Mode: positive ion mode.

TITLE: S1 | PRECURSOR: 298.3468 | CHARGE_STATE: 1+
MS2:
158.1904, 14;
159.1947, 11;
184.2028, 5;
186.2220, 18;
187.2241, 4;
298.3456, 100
The ion is C20H44N+. Retention time: 485 s.
Peak formulas, by exact mass: 298.3456 precursor; 186.2220 C12H28N+; 158.1904 C10H24N+

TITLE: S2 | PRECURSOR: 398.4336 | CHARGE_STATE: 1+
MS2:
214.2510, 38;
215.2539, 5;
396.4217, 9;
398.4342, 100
Ion C26H56NO+, likely [M]+ of C26H56NO; structure open. Retention time: 533 s.
Candidates for C26H56NO [M]+, with the chance of each: dodecyl-(12-hydroxydodecyl)-dimethylazanium, CCCCCCCCCCCC[N+](C)(C)CCCCCCCCCCCCO 0.49; none of these 0.51
Peak formulas, by exact mass: 398.4342 precursor; 214.2510 C14H32N+

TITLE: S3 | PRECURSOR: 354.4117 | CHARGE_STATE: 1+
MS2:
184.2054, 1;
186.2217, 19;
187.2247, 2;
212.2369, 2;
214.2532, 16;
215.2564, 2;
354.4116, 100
The ion is C24H52N+. Likely class: Organonitrogen compounds. Retention time: 564 s.
Peak formulas, by exact mass: 354.4116 precursor; 214.2532 C14H32N+; 212.2369 C14H30N+; 186.2217 C12H28N+; 184.2054 C12H26N+

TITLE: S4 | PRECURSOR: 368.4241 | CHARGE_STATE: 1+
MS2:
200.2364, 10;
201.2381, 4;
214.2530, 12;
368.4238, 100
The ion is C25H54N+. Likely class: Organonitrogen compounds. Retention time: 592 s.
Candidates for C25H54N [M]+, with the chance of each: dodecyl-dimethyl-undecylazanium, CCCCCCCCCCCC[N+](C)(C)CCCCCCCCCCC 0.07; dodecyl-dimethyl-(5,7,7-trimethyloctyl)azanium, CCCCCCCCCCCC[N+](C)(C)CCCCC(C)CC(C)(C)C 0.03; none of these 0.90
Peak formulas, by exact mass: 368.4238 precursor; 214.2530 C14H32N+; 200.2364 C13H30N+

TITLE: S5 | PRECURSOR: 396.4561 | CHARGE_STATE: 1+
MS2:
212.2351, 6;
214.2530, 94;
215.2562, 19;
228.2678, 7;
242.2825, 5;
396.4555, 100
The ion is C27H58N+. Retention time: 622 s.
Peak formulas, by exact mass: 396.4555 precursor; 242.2825 C16H36N+; 228.2678 C15H34N+; 214.2530 C14H32N+; 212.2351 C14H30N+

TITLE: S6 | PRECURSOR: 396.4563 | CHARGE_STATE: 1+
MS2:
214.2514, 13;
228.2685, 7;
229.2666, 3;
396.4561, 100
Ion C27H58N+, likely [M]+ of C27H58N; structure open. Likely class: Organonitrogen compounds. Retention time: 633 s.
Candidates for C27H58N [M]+, with the chance of each: dodecyl-dimethyl-tridecylazanium, CCCCCCCCCCCCC[N+](C)(C)CCCCCCCCCCCC 0.47; none of these 0.53
Peak formulas, by exact mass: 396.4561 precursor; 228.2685 C15H34N+; 214.2514 C14H32N+

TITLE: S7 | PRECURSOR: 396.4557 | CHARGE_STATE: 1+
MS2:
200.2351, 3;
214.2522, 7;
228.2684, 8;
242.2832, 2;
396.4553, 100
The ion is C27H58N+. Retention time: 636 s.
Candidates, with the chance of each: dodecyl-dimethyl-tridecylazanium, CCCCCCCCCCCCC[N+](C)(C)CCCCCCCCCCCC as [M]+ 0.24; N-dodecyl-N-ethyltridecan-1-amine, CCCCCCCCCCCCCN(CC)CCCCCCCCCCCC as [M+H]+ 0.05; none of these 0.71
Peak formulas, by exact mass: 396.4553 precursor; 242.2832 C16H36N+; 228.2684 C15H34N+; 214.2522 C14H32N+; 200.2351 C13H30N+

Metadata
Organism listed for the study: Homo sapiens
Instrument: maXis
Sample: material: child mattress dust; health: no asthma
Study: Mattress Dust
Keywords: asthma
Accession: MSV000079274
